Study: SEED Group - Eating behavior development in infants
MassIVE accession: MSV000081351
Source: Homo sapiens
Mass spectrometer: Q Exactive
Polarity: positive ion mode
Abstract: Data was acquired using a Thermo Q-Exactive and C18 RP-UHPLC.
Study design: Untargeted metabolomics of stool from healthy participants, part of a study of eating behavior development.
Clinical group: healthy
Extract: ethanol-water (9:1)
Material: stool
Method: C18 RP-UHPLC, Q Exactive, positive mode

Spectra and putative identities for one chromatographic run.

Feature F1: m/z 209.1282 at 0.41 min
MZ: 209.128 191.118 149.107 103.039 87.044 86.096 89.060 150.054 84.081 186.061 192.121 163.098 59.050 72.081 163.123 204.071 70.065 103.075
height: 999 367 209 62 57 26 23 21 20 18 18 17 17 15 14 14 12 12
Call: Composition C11H17N2O2+; not identified further. Estimated probability 1.00.
Fragment ions: 59.050 = C3H7O+ | 72.081 = C4H10N+ | 84.081 = C5H10N+ | 86.096 = C5H12N+ | 87.044 = C4H7O2+ | 149.107 = C9H13N2+ loss of C2H4O2 | 150.054 = C8H8NO2+ loss of C3H9N | 191.118 = C11H15N2O+ loss of H2O | 209.128 = C11H17N2O2+ precursor

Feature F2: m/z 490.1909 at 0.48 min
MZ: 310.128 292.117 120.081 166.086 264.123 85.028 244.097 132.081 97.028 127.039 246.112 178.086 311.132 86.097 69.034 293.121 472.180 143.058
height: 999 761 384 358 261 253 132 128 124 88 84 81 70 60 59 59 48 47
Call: Composition C21H32NO12+; not identified further. Likely class: Carboxylic acids and derivatives. Estimated probability 1.00.
Fragment ions: 69.034 = C4H5O+ | 85.028 = C4H5O2+ | 86.097 = C5H12N+ | 97.028 = C5H5O2+ | 120.081 = C8H10N+ | 127.039 = C6H7O3+ | 132.081 = C9H10N+ | 166.086 = C9H12NO2+ | 178.086 = C10H12NO2+ | 244.097 = C14H14NO3+ | 246.112 = C14H16NO3+ | 264.123 = C14H18NO4+ | 292.117 = C15H18NO5+ | 310.128 = C15H20NO6+ | 472.180 = C21H30NO11+ loss of H2O

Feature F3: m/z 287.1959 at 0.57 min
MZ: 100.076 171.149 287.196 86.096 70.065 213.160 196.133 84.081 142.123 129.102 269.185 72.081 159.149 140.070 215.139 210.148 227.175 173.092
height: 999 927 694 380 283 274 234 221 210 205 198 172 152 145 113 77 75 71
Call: Tentative composition C14H27N2O4+. Estimated probability 0.63.
Fragment ions: 70.065 = C4H8N+ | 72.081 = C4H10N+ | 84.081 = C5H10N+ | 86.096 = C5H12N+ | 100.076 = C5H10NO+ | 129.102 = C6H13N2O+ | 140.070 = C7H10NO2+ | 142.123 = C8H16NO+ | 159.149 = C8H19N2O+ | 171.149 = C9H19N2O+ | 173.092 = C7H13N2O3+ | 196.133 = C11H18NO2+ loss of C3H9NO2 | 210.148 = C12H20NO2+ loss of C2H7NO2 | 213.160 = C11H21N2O2+ loss of C3H6O2 | 215.139 = C10H19N2O3+ loss of C4H8O | 227.175 = C12H23N2O2+ loss of C2H4O2 | 269.185 = C14H25N2O3+ loss of H2O | 287.196 = C14H27N2O4+ precursor

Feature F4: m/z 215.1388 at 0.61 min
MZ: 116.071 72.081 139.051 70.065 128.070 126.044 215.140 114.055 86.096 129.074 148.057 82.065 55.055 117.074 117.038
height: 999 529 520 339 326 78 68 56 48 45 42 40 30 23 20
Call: Composition C10H19N2O3+; not identified further. Likely class: Carboxylic acids and derivatives. Possibly formed in the source. Estimated probability 1.00.
Fragment ions: 70.065 = C4H8N+ | 72.081 = C4H10N+ | 82.065 = C5H8N+ | 86.096 = C5H12N+ | 114.055 = C5H8NO2+ | 116.071 = C5H10NO2+ loss of C5H9NO | 128.070 = C6H10NO2+ loss of C4H9NO | 215.140 = C10H19N2O3+ precursor

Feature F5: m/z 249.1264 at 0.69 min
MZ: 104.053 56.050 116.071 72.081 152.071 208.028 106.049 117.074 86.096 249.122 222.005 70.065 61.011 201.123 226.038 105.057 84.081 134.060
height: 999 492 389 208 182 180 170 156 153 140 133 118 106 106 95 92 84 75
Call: C10H20N2O3S, [M+H]+: met-val or an isomer (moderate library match). CC(C)C(NC(=O)C(N)CCSC)C(=O)O. Class: Carboxylic acids and derivatives.
Fragment ions: 56.050 = C3H6N+ | 61.011 = C2H5S+ | 70.065 = C4H8N+ | 72.081 = C4H10N+ | 84.081 = C5H10N+ | 86.096 = C5H12N+ | 104.053 = C4H10NS+ | 116.071 = C5H10NO2+ | 201.123 = C9H17N2O3+ loss of CH4S

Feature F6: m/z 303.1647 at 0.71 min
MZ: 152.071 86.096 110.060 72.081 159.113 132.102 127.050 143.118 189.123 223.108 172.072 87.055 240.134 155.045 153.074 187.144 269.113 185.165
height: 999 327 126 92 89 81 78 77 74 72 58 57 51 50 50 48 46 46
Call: Ion C12H23N4O5+, likely [M+H]+ of C12H22N4O5; structure open. Estimated probability 0.95.
Fragment ions: 72.081 = C4H10N+ | 86.096 = C5H12N+ | 87.055 = C3H7N2O+ | 110.060 = C6H8NO+ | 127.050 = C5H7N2O2+ | 132.102 = C6H14NO2+ | 143.118 = C7H15N2O+ | 152.071 = C8H10NO2+ | 155.045 = C6H7N2O3+ | 159.113 = C7H15N2O2+ | 172.072 = C6H10N3O3+ | 185.165 = C10H21N2O+ | 187.144 = C9H19N2O2+ | 189.123 = C8H17N2O3+ | 223.108 = C11H15N2O3+ loss of CH8N2O2 | 240.134 = C11H18N3O3+ loss of CH5NO2

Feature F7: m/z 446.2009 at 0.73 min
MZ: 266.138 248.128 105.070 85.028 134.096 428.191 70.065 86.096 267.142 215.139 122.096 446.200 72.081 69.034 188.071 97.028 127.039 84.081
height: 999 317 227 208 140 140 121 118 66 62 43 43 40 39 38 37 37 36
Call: Composition C20H32NO10+; not identified further. Likely class: Organooxygen compounds. Estimated probability 0.99.
Fragment ions: 70.065 = C4H8N+ | 72.081 = C4H10N+ | 85.028 = C4H5O2+ | 86.096 = C5H12N+ | 105.070 = C8H9+ | 122.096 = C8H12N+ | 134.096 = C9H12N+ | 248.128 = C14H18NO3+ | 266.138 = C14H20NO4+ | 428.191 = C20H30NO9+ loss of H2O | 446.200 = C20H32NO10+ precursor

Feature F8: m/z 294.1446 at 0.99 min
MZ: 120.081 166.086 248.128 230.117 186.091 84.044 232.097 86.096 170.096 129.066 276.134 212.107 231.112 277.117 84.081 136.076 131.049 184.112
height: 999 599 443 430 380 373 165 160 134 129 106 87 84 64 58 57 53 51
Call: Ion C14H20N3O4+, likely [M+H]+ of C14H19N3O4; structure open. Likely class: Carboxylic acids and derivatives. Estimated probability 0.98.
Fragment ions: 84.044 = C4H6NO+ | 84.081 = C5H10N+ | 86.096 = C5H12N+ | 120.081 = C8H10N+ | 129.066 = C5H9N2O2+ | 131.049 = C9H7O+ | 136.076 = C8H10NO+ | 166.086 = C9H12NO2+ | 170.096 = C12H12N+ | 184.112 = C13H14N+ | 186.091 = C12H12NO+ | 231.112 = C13H15N2O2+ loss of CH5NO2 | 232.097 = C13H14NO3+ loss of CH6N2O | 276.134 = C14H18N3O3+ loss of H2O | 277.117 = C14H17N2O4+ loss of NH3
Ranked candidates for C14H19N3O4 [M+H]+: NC(=O)C(N)CCC(=O)NC(Cc1ccccc1)C(=O)O (in silico): 0.20 | Gln-Phe, NC(=O)CCC(N)C(=O)NC(Cc1ccccc1)C(=O)O: 0.07 | not listed: 0.73

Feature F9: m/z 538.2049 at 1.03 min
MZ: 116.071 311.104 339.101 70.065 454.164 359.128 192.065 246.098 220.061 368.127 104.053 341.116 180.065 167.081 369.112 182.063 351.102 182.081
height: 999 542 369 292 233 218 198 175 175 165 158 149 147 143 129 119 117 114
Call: Ion C21H36N3O11S+, likely [M+H]+ of C21H35N3O11S; structure open. Estimated probability 0.92.
Fragment ions: 70.065 = C4H8N+ | 104.053 = C4H10NS+ | 116.071 = C5H10NO2+ | 167.081 = C8H11N2O2+ | 180.065 = C9H10NO3+ | 182.063 = C9H12NOS+ | 182.081 = C9H12NO3+ | 192.065 = C10H10NO3+ | 220.061 = C11H10NO4+ | 246.098 = C10H16NO6+ | 341.116 = C15H21N2O5S+ | 351.102 = C12H19N2O10+ | 369.112 = C12H21N2O11+ | 454.164 = C20H28N3O7S+ loss of CH8O4
Ranked candidates for C21H35N3O11S [M+H]+: CSCCC(NC(=O)C(CCC(=O)O)NCC(=O)C(O)C(O)C(O)CO)C(=O)N1CCCC1C(=O)O (in silico): 0.21 | not listed: 0.79

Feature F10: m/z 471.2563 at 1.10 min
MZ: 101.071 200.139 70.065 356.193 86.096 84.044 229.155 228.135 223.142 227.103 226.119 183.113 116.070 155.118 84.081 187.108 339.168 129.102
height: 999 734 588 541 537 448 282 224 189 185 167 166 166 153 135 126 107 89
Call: Ion C20H35N6O7+, likely [M+H]+ of C20H34N6O7; structure open. Estimated probability 0.99.
Fragment ions: 70.065 = C4H8N+ | 84.044 = C4H6NO+ | 84.081 = C5H10N+ | 86.096 = C5H12N+ | 101.071 = C4H9N2O+ | 116.070 = C5H10NO2+ | 129.102 = C6H13N2O+ | 155.118 = C8H15N2O+ | 183.113 = C9H15N2O2+ | 187.108 = C8H15N2O3+ | 200.139 = C9H18N3O2+ | 226.119 = C10H16N3O3+ | 227.103 = C10H15N2O4+ | 228.135 = C10H18N3O3+ | 229.155 = C11H21N2O3+ | 356.193 = C15H26N5O5+

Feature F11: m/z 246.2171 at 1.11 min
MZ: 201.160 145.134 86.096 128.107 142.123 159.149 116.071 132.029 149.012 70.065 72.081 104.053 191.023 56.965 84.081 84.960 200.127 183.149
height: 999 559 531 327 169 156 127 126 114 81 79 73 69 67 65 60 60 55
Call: Composition C12H28N3O2+; not identified further. Likely class: Carboxylic acids and derivatives. Estimated probability 1.00.
Fragment ions: 70.065 = C4H8N+ | 72.081 = C4H10N+ | 84.081 = C5H10N+ | 86.096 = C5H12N+ | 116.071 = C5H10NO2+ | 128.107 = C7H14NO+ | 142.123 = C8H16NO+ | 145.134 = C7H17N2O+ | 159.149 = C8H19N2O+ loss of C4H9NO | 183.149 = C10H19N2O+ loss of C2H9NO | 201.160 = C10H21N2O2+ loss of C2H7N

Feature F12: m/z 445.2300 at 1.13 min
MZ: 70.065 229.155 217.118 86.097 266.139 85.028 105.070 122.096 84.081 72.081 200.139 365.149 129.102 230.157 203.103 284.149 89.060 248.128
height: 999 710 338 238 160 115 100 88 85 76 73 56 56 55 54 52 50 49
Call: Ion C19H33N4O8+, likely [M+H]+ of C19H32N4O8; structure open. Estimated probability 0.90.
Fragment ions: 70.065 = C4H8N+ | 72.081 = C4H10N+ | 84.081 = C5H10N+ | 85.028 = C4H5O2+ | 86.097 = C5H12N+ | 89.060 = C4H9O2+ | 105.070 = C8H9+ | 122.096 = C8H12N+ | 129.102 = C6H13N2O+ | 200.139 = C9H18N3O2+ | 203.103 = C8H15N2O4+ | 217.118 = C9H17N2O4+ | 229.155 = C11H21N2O3+ | 248.128 = C14H18NO3+ | 266.139 = C14H20NO4+ | 284.149 = C14H22NO5+

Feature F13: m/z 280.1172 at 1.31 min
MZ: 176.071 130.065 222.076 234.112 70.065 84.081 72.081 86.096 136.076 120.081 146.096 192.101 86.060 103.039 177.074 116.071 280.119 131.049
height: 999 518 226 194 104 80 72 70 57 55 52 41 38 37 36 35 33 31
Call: Ion C14H18NO5+, likely [M+H]+ of C14H17NO5; structure open. Likely class: Carboxylic acids and derivatives. Estimated probability 0.99.
Fragment ions: 70.065 = C4H8N+ | 72.081 = C4H10N+ | 84.081 = C5H10N+ | 86.096 = C5H12N+ | 120.081 = C8H10N+ | 130.065 = C9H8N+ | 136.076 = C8H10NO+ | 146.096 = C10H12N+ | 176.071 = C10H10NO2+ | 192.101 = C11H14NO2+ loss of C3H4O3 | 222.076 = C11H12NO4+ loss of C3H6O | 234.112 = C13H16NO3+ loss of CH2O2 | 280.119 = C14H18NO5+ precursor
Ranked candidates for C14H17NO5 [M+H]+: CC(=O)CC(NC(Cc1ccccc1)C(=O)O)C(=O)O (in silico): 0.24 | not listed: 0.76

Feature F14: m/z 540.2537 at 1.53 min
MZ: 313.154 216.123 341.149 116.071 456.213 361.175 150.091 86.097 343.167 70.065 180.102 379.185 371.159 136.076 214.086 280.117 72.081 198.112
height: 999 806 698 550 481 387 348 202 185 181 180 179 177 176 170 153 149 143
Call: Ion C25H38N3O10+, likely [M+H]+ of C25H37N3O10; structure open. Likely class: Carboxylic acids and derivatives. Estimated probability 0.90.
Fragment ions: 70.065 = C4H8N+ | 72.081 = C4H10N+ | 86.097 = C5H12N+ | 116.071 = C5H10NO2+ | 136.076 = C8H10NO+ | 150.091 = C9H12NO+ | 180.102 = C10H14NO2+ | 198.112 = C10H16NO3+ | 214.086 = C13H12NO2+ | 216.123 = C10H18NO4+ | 280.117 = C14H18NO5+ | 313.154 = C18H21N2O3+ | 343.167 = C19H23N2O4+ | 361.175 = C19H25N2O5+ | 379.185 = C19H27N2O6+ | 456.213 = C24H30N3O6+ loss of CH8O4
Ranked candidates for C25H37N3O10 [M+H]+: CC(C)C(NCC(=O)C(O)C(O)C(O)CO)C(=O)NC(Cc1ccc(O)cc1)C(=O)N1CCCC1C(=O)O (in silico): 0.11 | CC(C)C(NC(=O)C(Cc1ccc(O)cc1)NCC(=O)C(O)C(O)C(O)CO)C(=O)N1CCCC1C(=O)O (in silico): 0.06 | not listed: 0.83

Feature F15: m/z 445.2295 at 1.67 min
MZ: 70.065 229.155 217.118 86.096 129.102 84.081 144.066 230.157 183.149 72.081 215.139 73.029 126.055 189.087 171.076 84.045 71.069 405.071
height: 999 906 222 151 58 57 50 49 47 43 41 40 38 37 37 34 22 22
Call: Ion C19H33N4O8+, likely [M+H]+ of C19H32N4O8; structure open. Estimated probability 0.93.
Fragment ions: 70.065 = C4H8N+ | 72.081 = C4H10N+ | 84.081 = C5H10N+ | 86.096 = C5H12N+ | 129.102 = C6H13N2O+ | 144.066 = C6H10NO3+ | 183.149 = C10H19N2O+ | 215.139 = C10H19N2O3+ | 217.118 = C9H17N2O4+ | 229.155 = C11H21N2O3+

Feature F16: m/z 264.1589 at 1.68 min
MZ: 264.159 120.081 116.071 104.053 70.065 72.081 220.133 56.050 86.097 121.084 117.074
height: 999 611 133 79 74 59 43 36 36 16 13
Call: Composition C15H22NO3+; not identified further. Estimated probability 0.99.
Fragment ions: 56.050 = C3H6N+ | 70.065 = C4H8N+ | 72.081 = C4H10N+ | 86.097 = C5H12N+ | 116.071 = C5H10NO2+ | 120.081 = C8H10N+ | 220.133 = C13H18NO2+ loss of C2H4O | 264.159 = C15H22NO3+ precursor

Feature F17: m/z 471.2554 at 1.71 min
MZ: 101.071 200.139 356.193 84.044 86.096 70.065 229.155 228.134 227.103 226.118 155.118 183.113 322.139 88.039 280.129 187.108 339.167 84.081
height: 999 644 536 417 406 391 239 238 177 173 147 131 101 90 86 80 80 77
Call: Ion C20H35N6O7+, likely [M+H]+ of C20H34N6O7; structure open. Estimated probability 0.99.
Fragment ions: 70.065 = C4H8N+ | 84.044 = C4H6NO+ | 84.081 = C5H10N+ | 86.096 = C5H12N+ | 88.039 = C3H6NO2+ | 101.071 = C4H9N2O+ | 155.118 = C8H15N2O+ | 183.113 = C9H15N2O2+ | 187.108 = C8H15N2O3+ | 200.139 = C9H18N3O2+ | 226.118 = C10H16N3O3+ | 228.134 = C10H18N3O3+ | 229.155 = C11H21N2O3+ | 280.129 = C13H18N3O4+ | 322.139 = C15H20N3O5+ | 339.167 = C15H23N4O5+ | 356.193 = C15H26N5O5+

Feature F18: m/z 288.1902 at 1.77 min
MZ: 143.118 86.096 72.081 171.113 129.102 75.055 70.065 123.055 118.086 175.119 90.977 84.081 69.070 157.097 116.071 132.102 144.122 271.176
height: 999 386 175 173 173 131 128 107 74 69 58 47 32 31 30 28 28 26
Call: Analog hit: Gly-Ile | CCC(C)C(NC(=O)CN)C(=O)O | [M+H]+ | delta +99.0684 | +C5H9NO. So [M+H]+ of C13H25N3O4. The link is tentative.
Fragment ions: 69.070 = C5H9+ | 70.065 = C4H8N+ | 72.081 = C4H10N+ | 75.055 = C2H7N2O+ | 84.081 = C5H10N+ | 86.096 = C5H12N+ | 116.071 = C5H10NO2+ | 118.086 = C5H12NO2+ | 129.102 = C6H13N2O+ | 132.102 = C6H14NO2+ | 143.118 = C7H15N2O+ | 171.113 = C8H15N2O2+

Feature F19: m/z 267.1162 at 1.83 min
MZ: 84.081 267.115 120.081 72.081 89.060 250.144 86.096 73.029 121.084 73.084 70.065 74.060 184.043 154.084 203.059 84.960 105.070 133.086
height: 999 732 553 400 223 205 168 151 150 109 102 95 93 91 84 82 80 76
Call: Composition C13H19N2O2S+; not identified further. Possibly formed in the source. Estimated probability 0.93.
Fragment ions: 70.065 = C4H8N+ | 72.081 = C4H10N+ | 73.029 = C3H5O2+ | 74.060 = C3H8NO+ | 84.081 = C5H10N+ | 86.096 = C5H12N+ | 105.070 = C8H9+ | 120.081 = C8H10N+ | 184.043 = C8H10NO2S+ loss of C5H9N | 267.115 = C13H19N2O2S+ precursor

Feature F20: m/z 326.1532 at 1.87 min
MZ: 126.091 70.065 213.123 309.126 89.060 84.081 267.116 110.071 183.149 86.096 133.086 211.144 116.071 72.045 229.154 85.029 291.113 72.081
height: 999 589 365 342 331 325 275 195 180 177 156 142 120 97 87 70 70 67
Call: Ion C15H24N3O3S+, likely [M+NH4]+ of C15H20N2O3S; structure open. Estimated probability 0.87.
Fragment ions: 70.065 = C4H8N+ | 72.045 = C3H6NO+ | 72.081 = C4H10N+ | 84.081 = C5H10N+ | 85.029 = C4H5O2+ | 86.096 = C5H12N+ | 110.071 = C5H8N3+ | 116.071 = C5H10NO2+ | 126.091 = C7H12NO+ | 183.149 = C10H19N2O+ | 211.144 = C11H19N2O2+ | 213.123 = C10H17N2O3+ | 229.154 = C11H21N2O3+ loss of C4H3NS | 267.116 = C13H19N2O2S+ loss of C2H5NO | 309.126 = C15H21N2O3S+ loss of NH3

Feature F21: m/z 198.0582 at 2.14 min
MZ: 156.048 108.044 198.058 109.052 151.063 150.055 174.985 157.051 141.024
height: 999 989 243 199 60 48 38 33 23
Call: Composition C9H12NO2S+; not identified further. Likely class: Phenols. Estimated probability 1.00.
Fragment ions: 108.044 = C6H6NO+ loss of C3H6OS | 109.052 = C6H7NO+• | 150.055 = C8H8NO2+ loss of CH4S | 156.048 = C7H10NOS+ loss of C2H2O | 198.058 = C9H12NO2S+ precursor

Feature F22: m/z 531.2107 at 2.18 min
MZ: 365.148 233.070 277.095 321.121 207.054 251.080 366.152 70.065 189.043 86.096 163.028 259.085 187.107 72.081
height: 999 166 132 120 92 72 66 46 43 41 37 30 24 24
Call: Unknown.

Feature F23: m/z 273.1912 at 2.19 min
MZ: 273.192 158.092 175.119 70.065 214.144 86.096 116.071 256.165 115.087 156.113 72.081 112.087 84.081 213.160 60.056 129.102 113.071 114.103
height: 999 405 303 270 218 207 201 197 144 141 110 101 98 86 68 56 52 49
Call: Tentative: Arg-C6:0 (C12H24N4O3, [M+H]+), CCCCCC(=O)NC(CCCNC(=N)N)C(=O)O, or a close isomer.
Fragment ions: 70.065 = C4H8N+ | 72.081 = C4H10N+ | 112.087 = C5H10N3+ | 113.071 = C5H9N2O+ | 114.103 = C5H12N3+ | 115.087 = C5H11N2O+ | 116.071 = C5H10NO2+ | 158.092 = C6H12N3O2+ | 175.119 = C6H15N4O2+ loss of C6H10O | 213.160 = C11H21N2O2+ loss of CH4N2O | 214.144 = C11H20NO3+ loss of CH5N3 | 256.165 = C12H22N3O3+ loss of NH3 | 273.192 = C12H25N4O3+ precursor

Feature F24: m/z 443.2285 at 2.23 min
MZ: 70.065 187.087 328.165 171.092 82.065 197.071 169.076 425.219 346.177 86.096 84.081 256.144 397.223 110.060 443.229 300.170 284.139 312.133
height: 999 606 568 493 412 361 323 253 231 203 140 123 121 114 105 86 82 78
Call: Ion C23H31N4O5+, likely [M+H]+ of C23H30N4O5; structure open. Likely class: Carboxylic acids and derivatives. Estimated probability 0.95.
Fragment ions: 70.065 = C4H8N+ | 82.065 = C5H8N+ | 84.081 = C5H10N+ | 86.096 = C5H12N+ | 110.060 = C6H8NO+ | 169.076 = C11H9N2+ | 171.092 = C11H11N2+ | 187.087 = C11H11N2O+ | 197.071 = C12H9N2O+ | 256.144 = C15H18N3O+ | 284.139 = C16H18N3O2+ | 300.170 = C17H22N3O2+ | 312.133 = C17H18N3O3+ | 328.165 = C18H22N3O3+ | 346.177 = C18H24N3O4+ loss of C5H7NO | 397.223 = C22H29N4O3+ loss of CH2O2 | 425.219 = C23H29N4O4+ loss of H2O | 443.229 = C23H31N4O5+ precursor

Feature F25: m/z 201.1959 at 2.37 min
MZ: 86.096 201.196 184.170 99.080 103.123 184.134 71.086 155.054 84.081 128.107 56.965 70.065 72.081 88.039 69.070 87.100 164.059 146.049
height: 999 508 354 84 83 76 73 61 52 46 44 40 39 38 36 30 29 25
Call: Level 3: C11H24N2O | [M+H]+ | CCCCCC(=O)NCCCCCN or isomer.
Fragment ions: 69.070 = C5H9+ | 70.065 = C4H8N+ | 71.086 = C5H11+ | 72.081 = C4H10N+ | 84.081 = C5H10N+ | 86.096 = C5H12N+ | 99.080 = C6H11O+ | 103.123 = C5H15N2+ loss of C6H10O | 128.107 = C7H14NO+ loss of C4H11N | 184.170 = C11H22NO+ loss of NH3 | 201.196 = C11H25N2O+ precursor

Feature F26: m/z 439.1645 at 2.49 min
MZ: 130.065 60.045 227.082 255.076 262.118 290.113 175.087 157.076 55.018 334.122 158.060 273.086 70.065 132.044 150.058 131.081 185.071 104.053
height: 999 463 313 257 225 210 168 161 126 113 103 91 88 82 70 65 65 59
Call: Ion C19H27N4O6S+, likely [M+H]+ of C19H26N4O6S; structure open. Likely class: Carboxylic acids and derivatives. Estimated probability 0.92.
Fragment ions: 55.018 = C3H3O+ | 60.045 = C2H6NO+ | 70.065 = C4H8N+ | 104.053 = C4H10NS+ | 130.065 = C9H8N+ | 131.081 = C5H11N2O2+ | 132.044 = C8H6NO+ | 150.058 = C5H12NO2S+ | 157.076 = C10H9N2+ | 158.060 = C10H8NO+ | 175.087 = C10H11N2O+ | 262.118 = C13H16N3O3+ | 290.113 = C14H16N3O4+ | 334.122 = C16H20N3O3S+
Ranked candidates for C19H26N4O6S [M+H]+: CSCCC(NC(=O)C(CC1(O)C=Nc2ccccc21)NC(=O)C(N)CO)C(=O)O (in silico): 0.12 | not listed: 0.88

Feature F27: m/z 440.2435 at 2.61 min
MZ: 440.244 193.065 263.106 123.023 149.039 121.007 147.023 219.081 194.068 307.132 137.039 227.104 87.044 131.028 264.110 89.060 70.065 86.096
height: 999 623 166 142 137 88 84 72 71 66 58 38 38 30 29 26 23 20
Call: Unknown.

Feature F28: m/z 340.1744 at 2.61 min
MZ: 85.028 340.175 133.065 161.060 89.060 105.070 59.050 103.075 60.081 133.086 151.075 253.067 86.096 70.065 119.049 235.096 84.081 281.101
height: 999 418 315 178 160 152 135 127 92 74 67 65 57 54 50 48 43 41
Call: Composition C17H26NO6+; not identified further. Likely class: Fatty Acyls. Estimated probability 1.00.
Fragment ions: 59.050 = C3H7O+ | 60.081 = C3H10N+ | 70.065 = C4H8N+ | 84.081 = C5H10N+ | 85.028 = C4H5O2+ | 86.096 = C5H12N+ | 89.060 = C4H9O2+ | 103.075 = C5H11O2+ | 105.070 = C8H9+ | 119.049 = C8H7O+ | 133.065 = C9H9O+ | 151.075 = C9H11O2+ | 161.060 = C10H9O2+ | 235.096 = C13H15O4+ | 281.101 = C14H17O6+ loss of C3H9N | 340.175 = C17H26NO6+ precursor

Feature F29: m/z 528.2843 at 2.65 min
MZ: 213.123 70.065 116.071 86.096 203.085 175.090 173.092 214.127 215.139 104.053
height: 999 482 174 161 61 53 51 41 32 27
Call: Composition C24H42N5O6S+; not identified further. Likely class: Polypeptides. Estimated probability 0.98.
Fragment ions: 70.065 = C4H8N+ | 86.096 = C5H12N+ | 116.071 = C5H10NO2+ | 173.092 = C7H13N2O3+ | 175.090 = C7H15N2OS+ | 213.123 = C10H17N2O3+
